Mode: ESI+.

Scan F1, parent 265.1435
95.085  10 C7H11+,
109.101  13 C8H13+,
119.086  9 C9H11+,
131.085  9 C10H11+,
145.101  14,
159.117  14 C12H15+,
163.112  14 C11H15O+,
167.070  11 C9H11O3+,
173.096  11 C12H13O+,
177.127  10 C12H17O+,
187.112  15 C13H15O+,
191.107  100 C12H15O2+,
205.122  35 C13H17O2+,
219.138  16 C14H19O2+,
233.117  14 C14H17O3+,
247.133  25 C15H19O3+,
247.169  15,
265.143  43 precursor
Result: Ion formula C15H21O4+; adduct and structure open. Confidence 1.00. Retention 7.7 min.

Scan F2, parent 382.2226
159.117  21 C12H15+,
171.117  17 C13H15+,
259.169  16 C17H23O2+,
269.154  22 C18H21O2+,
273.185  16 C18H25O2+,
283.169  24 C19H23O2+,
287.164  30 C18H23O3+,
301.179  41 C19H25O3+,
305.174  27 C18H25O4+,
315.158  22 C19H23O4+,
319.153  28 C18H23O5+,
319.190  39 C19H27O4+,
329.174  55 C20H25O4+,
333.132  18,
347.148  39,
347.186  100 C20H27O5+,
365.158  32,
365.196  66 C20H29O6+
Result: C20H32NO6+; most likely C20H28O6 as [M+NH4]+. No structure assigned. Confidence 0.97. Retention 7.7 min.

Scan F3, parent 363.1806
95.086  31 C7H11+,
105.070  28 C8H9+,
107.086  36 C8H11+,
119.086  31 C9H11+,
135.080  30 C9H11O+,
157.101  33 C12H13+,
171.117  32 C13H15+,
243.137  29 C16H19O2+,
257.154  32 C17H21O2+,
271.134  30 C17H19O3+,
285.148  39 C18H21O3+,
299.164  44 C19H23O3+,
303.159  29 C18H23O4+,
317.174  36 C19H25O4+,
327.159  37 C20H23O4+,
345.170  70 C20H25O5+,
345.207  31,
363.180  100 precursor
Result: Ion formula C20H27O6+; adduct and structure open. Confidence 1.00. Retention 7.7 min.

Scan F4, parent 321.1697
107.085  27 C8H11+,
119.085  37 C9H11+,
133.101  29,
145.101  26,
159.117  30 C12H15+,
161.096  27 C11H13O+,
183.117  25 C14H15+,
187.112  28 C13H15O+,
201.127  37 C14H17O+,
215.143  30 C15H19O+,
229.123  26,
243.138  44 C16H19O2+,
257.154  50 C17H21O2+,
261.148  40 C16H21O3+,
275.164  40 C17H23O3+,
285.148  37 C18H21O3+,
303.159  71 C18H23O4+,
321.169  100 precursor
Result: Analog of Burrodin (C=C1C(=O)OC2CC(C)C3C(O)CC(=O)C3(C)CC12); mass difference +56.0262, +C3H4O. Formula C18H24O5, [M+H]+. The formula is firmer than the structure. Retention 7.7 min.

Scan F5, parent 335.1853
95.086  34 C7H11+,
119.086  44 C9H11+,
121.101  37 C9H13+,
145.101  37,
157.102  34 C12H13+,
159.117  39 C12H15+,
171.117  41 C13H15+,
193.086  39 C11H13O3+,
207.102  36 C12H15O3+,
243.138  44 C16H19O2+,
257.153  45 C17H21O2+,
271.169  54 C18H23O2+,
275.164  36 C17H23O3+,
289.180  47 C18H25O3+,
299.164  40 C19H23O3+,
317.174  85 C19H25O4+,
317.211  36,
335.185  100 precursor
Result: Ion formula C19H27O5+; adduct and structure open. Confidence 1.00. Retention 7.7 min.

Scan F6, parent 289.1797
119.086  15 C9H11+,
133.101  18,
145.101  16,
159.117  27 C12H15+,
169.101  16 C13H13+,
171.117  15 C13H15+,
173.096  17 C12H13O+,
183.117  14 C14H15+,
187.112  45 C13H15O+,
189.127  13 C13H17O+,
201.127  15 C14H17O+,
211.148  18 C16H19+,
213.128  18 C15H17O+,
229.159  36 C16H21O+,
243.174  20 C17H23O+,
253.159  35 C18H21O+,
271.169  100 C18H23O2+,
289.179  100 precursor
Result: Ion formula C18H25O3+; adduct and structure open. Confidence 1.00. Retention 7.8 min.

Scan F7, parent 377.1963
81.070  100 C6H9+,
105.070  24 C8H9+,
119.085  26 C9H11+,
133.101  33,
145.101  21,
157.101  21 C12H13+,
159.117  26 C12H15+,
161.096  26 C11H13O+,
171.117  22 C13H15+,
173.096  21 C12H13O+,
175.112  30 C12H15O+,
281.153  21 C19H21O2+,
299.164  24 C19H23O3+,
313.179  23 C20H25O3+,
331.190  22 C20H27O4+,
341.175  23 C21H25O4+,
359.185  43 C21H27O5+,
377.195  85 precursor
Result: C21H29O6+; most likely C21H28O6 as [M+H]+. No structure assigned. Confidence 0.88. Retention 7.8 min.

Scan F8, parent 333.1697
107.086  27 C8H11+,
109.065  26 C7H9O+,
123.080  22 C8H11O+,
145.101  33,
157.101  30 C12H13+,
159.117  24 C12H15+,
171.117  23 C13H15+,
213.127  23 C15H17O+,
227.143  25 C16H19O+,
241.159  25 C17H21O+,
255.138  27 C17H19O2+,
269.154  27 C18H21O2+,
273.149  34 C17H21O3+,
287.164  40 C18H23O3+,
301.144  22 C18H21O4+,
315.159  51 C19H23O4+,
315.196  37,
333.169  100 precursor
Result: Ion formula C19H25O5+; adduct and structure open. Confidence 1.00. Retention 7.8 min.

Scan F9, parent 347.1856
107.086  26 C8H11+,
109.028  29 C6H5O2+,
119.086  22 C9H11+,
135.080  28 C9H11O+,
145.101  20,
157.101  24 C12H13+,
171.117  24 C13H15+,
199.111  22 C14H15O+,
227.143  24 C16H19O+,
241.158  23 C17H21O+,
269.153  34 C18H21O2+,
273.148  20 C17H21O3+,
283.169  42 C19H23O2+,
287.164  27 C18H23O3+,
301.179  36 C19H25O3+,
311.163  27 C20H23O3+,
329.174  58 C20H25O4+,
347.185  100 precursor
Result: Ion formula C20H27O5+; adduct and structure open. Confidence 1.00. Retention 7.8 min.

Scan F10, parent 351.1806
133.101  51,
135.080  53 C9H11O+,
145.101  46,
159.117  49 C12H15+,
161.096  46 C11H13O+,
171.117  56 C13H15+,
213.127  47 C15H17O+,
227.143  51 C16H19O+,
231.138  46 C15H19O2+,
245.154  46 C16H21O2+,
255.138  49 C17H19O2+,
273.148  85 C17H21O3+,
287.164  56 C18H23O3+,
315.159  60 C19H23O4+,
315.196  48,
333.169  100 C19H25O5+,
333.206  57,
351.180  86 precursor
Result: C19H27O6+; most likely C19H26O6 as [M+H]+. No structure assigned. Confidence 0.83. Retention 7.8 min.
Candidates for C19H26O6 [M+H]+, with the chance of each: Paecilomycine A, C=C1CC2OC(=O)C(C)C2C(C)(CC(=O)O)C1CCC(C)=CC(=O)O: 0.42 | CC(C)C1=C2CC3OC(=O)C4(C)CC(O)C(O)C(C)(C2CC(=O)O1)C34: 0.08 | C=C1CC(O)C2C(C(=O)OCC23CCCC2(C)COC(OC)C23)C1=O: 0.07 | COC(=O)CC1(C)C(C(=O)C(=O)O)CCC23CC(C)(CCC12)C1OC13 (in silico): 0.03 | not listed: 0.40

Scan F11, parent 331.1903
107.086  21 C8H11+,
119.085  24 C9H11+,
145.102  20,
157.101  25 C12H13+,
183.117  20 C14H15+,
197.133  21 C15H17+,
211.112  23 C15H15O+,
229.122  24 C15H17O2+,
247.133  25 C15H19O3+,
253.160  23,
271.097  34,
271.169  21 C18H23O2+,
285.148  24 C18H21O3+,
285.185  38 C19H25O2+,
295.169  24 C20H23O2+,
313.143  25,
313.179  60 C20H25O3+,
331.190  100 precursor
Result: Ion formula C20H27O4+; adduct and structure open. Confidence 0.99. Retention 7.8 min.

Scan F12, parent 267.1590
93.070  12 C7H9+,
95.085  10 C7H11+,
97.065  28 C6H9O+,
111.080  8 C7H11O+,
123.080  14 C8H11O+,
129.091  11,
139.075  13 C8H11O2+,
151.076  15 C9H11O2+,
151.112  14 C10H15O+,
175.112  9 C12H15O+,
189.127  22 C13H17O+,
193.122  33 C12H17O2+,
199.112  8,
207.138  100 C13H19O2+,
217.122  41 C14H17O2+,
235.133  97 C14H19O3+,
249.148  12 C15H21O3+,
267.159  92 precursor
Result: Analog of Methyl jasmonate (CCC=CCC1C(=O)CCC1CC(=O)OC); mass difference +42.0106, +C2H2O. That gives C15H22O4 ([M+H]+). The formula is firmer than the structure. Retention 7.8 min.

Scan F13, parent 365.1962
107.085  52 C8H11+,
109.065  50 C7H9O+,
119.085  49 C9H11+,
133.101  50,
145.101  59,
157.101  55 C12H13+,
159.117  58 C12H15+,
171.116  59 C13H15+,
187.112  49 C13H15O+,
199.112  57 C14H15O+,
269.154  64 C18H21O2+,
283.169  55 C19H23O2+,
287.164  67 C18H23O3+,
301.180  67 C19H25O3+,
315.158  47 C19H23O4+,
329.175  81 C20H25O4+,
347.186  100 C20H27O5+,
365.197  94 precursor
Result: Ion formula C20H29O6+; adduct and structure open. Confidence 1.00. Retention 7.8 min.

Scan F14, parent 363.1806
107.085  26 C8H11+,
119.085  31 C9H11+,
133.101  27,
161.096  27 C11H13O+,
171.117  30 C13H15+,
173.096  25 C12H13O+,
197.133  27 C15H17+,
243.138  48 C16H19O2+,
257.155  31,
271.169  29 C18H23O2+,
285.148  47 C18H21O3+,
299.164  38 C19H23O3+,
317.175  33 C19H25O4+,
327.158  33 C20H23O4+,
327.196  25,
345.170  60 C20H25O5+,
345.207  38,
363.180  100 precursor
Result: C20H27O6+; most likely C20H26O6 as [M+H]+. No structure assigned. Confidence 0.83. Retention 7.8 min.

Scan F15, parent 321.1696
107.085  26 C8H11+,
119.085  31 C9H11+,
133.101  25,
145.101  29,
157.101  29 C12H13+,
159.117  31 C12H15+,
167.071  31 C9H11O3+,
173.096  26 C12H13O+,
201.128  33 C14H17O+,
215.143  27 C15H19O+,
243.138  38 C16H19O2+,
257.154  35 C17H21O2+,
261.148  39 C16H21O3+,
275.164  42 C17H23O3+,
285.149  26 C18H21O3+,
303.159  61 C18H23O4+,
303.195  30,
321.169  100 precursor
Result: C18H25O5+; most likely C18H24O5 as [M+H]+. No structure assigned. Confidence 0.89. Retention 7.8 min.

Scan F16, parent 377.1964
107.086  28 C8H11+,
119.086  33 C9H11+,
123.081  30 C8H11O+,
131.086  30 C10H11+,
135.080  29 C9H11O+,
157.101  38 C12H13+,
161.096  27 C11H13O+,
173.096  26 C12H13O+,
239.143  28 C17H19O+,
271.167  31,
281.153  29 C19H21O2+,
299.163  36 C19H23O3+,
313.179  35,
327.159  28 C20H23O4+,
331.190  27 C20H27O4+,
341.174  33 C21H25O4+,
359.185  60 C21H27O5+,
377.195  100 precursor
Result: Ion formula C21H29O6+; adduct and structure open. Class: Prenol lipids. Confidence 1.00. Retention 7.9 min.

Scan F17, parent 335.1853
109.065  30 C7H9O+,
119.085  34 C9H11+,
133.101  30,
145.101  28,
147.117  30 C11H15+,
173.096  26 C12H13O+,
187.111  29 C13H15O+,
193.086  41 C11H13O3+,
207.101  47 C12H15O3+,
243.138  30 C16H19O2+,
257.154  35 C17H21O2+,
271.169  46 C18H23O2+,
275.163  27 C17H23O3+,
289.179  42 C18H25O3+,
299.164  31 C19H23O3+,
317.138  30,
317.174  68 C19H25O4+,
335.185  100 precursor
Result: Ion formula C19H27O5+; adduct and structure open. Confidence 1.00. Retention 7.9 min.

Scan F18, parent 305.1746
109.065  73 C7H9O+,
125.096  64 C8H13O+,
137.096  49 C9H13O+,
149.096  83 C10H13O+,
151.075  72 C9H11O2+,
151.112  37 C10H15O+,
157.101  28 C12H13+,
159.117  23 C12H15+,
185.133  24 C14H17+,
187.112  36 C13H15O+,
199.148  23 C15H19+,
227.143  31 C16H19O+,
228.074  23,
229.123  29 C15H17O2+,
245.153  33 C16H21O2+,
259.169  39 C17H23O2+,
287.164  50 C18H23O3+,
305.174  100 precursor
Result: Ion formula C18H25O4+; adduct and structure open. Confidence 1.00. Retention 7.9 min.

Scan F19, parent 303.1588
105.070  12 C8H9+,
119.085  13 C9H11+,
131.085  12 C10H11+,
133.101  12,
157.101  12 C12H13+,
169.101  11 C13H13+,
171.117  13 C13H15+,
173.096  13 C12H13O+,
183.116  13 C14H15+,
197.132  15 C15H17+,
203.107  12 C13H15O2+,
215.143  12 C15H19O+,
225.128  14 C16H17O+,
243.137  22 C16H19O2+,
257.153  28 C17H21O2+,
285.148  38 C18H21O3+,
285.185  20,
303.159  100 precursor
Result: Ion formula C18H23O4+; adduct and structure open. Confidence 1.00. Retention 7.9 min.

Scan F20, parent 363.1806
83.049  70 C5H7O+,
107.085  25 C8H11+,
131.085  25 C10H11+,
133.101  29,
145.101  27,
147.080  23 C10H11O+,
157.101  25 C12H13+,
161.096  27 C11H13O+,
171.117  25 C13H15+,
173.096  23 C12H13O+,
257.154  25 C17H21O2+,
285.149  27 C18H21O3+,
299.164  31 C19H23O3+,
303.159  24 C18H23O4+,
317.175  27 C19H25O4+,
327.159  25 C20H23O4+,
345.169  47 C20H25O5+,
363.179  100 precursor
Result: Ion formula C20H27O6+; adduct and structure open. Confidence 1.00. Retention 7.9 min.

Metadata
Source given for the study: environmental samples
Instrument: Q Exactive
Method: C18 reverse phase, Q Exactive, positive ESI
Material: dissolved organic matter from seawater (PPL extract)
Extract: solid phase extraction (PPL), methanol
Dataset: Lab ETNP 2017 and 2018
Tags: DOM, marine metabolomes
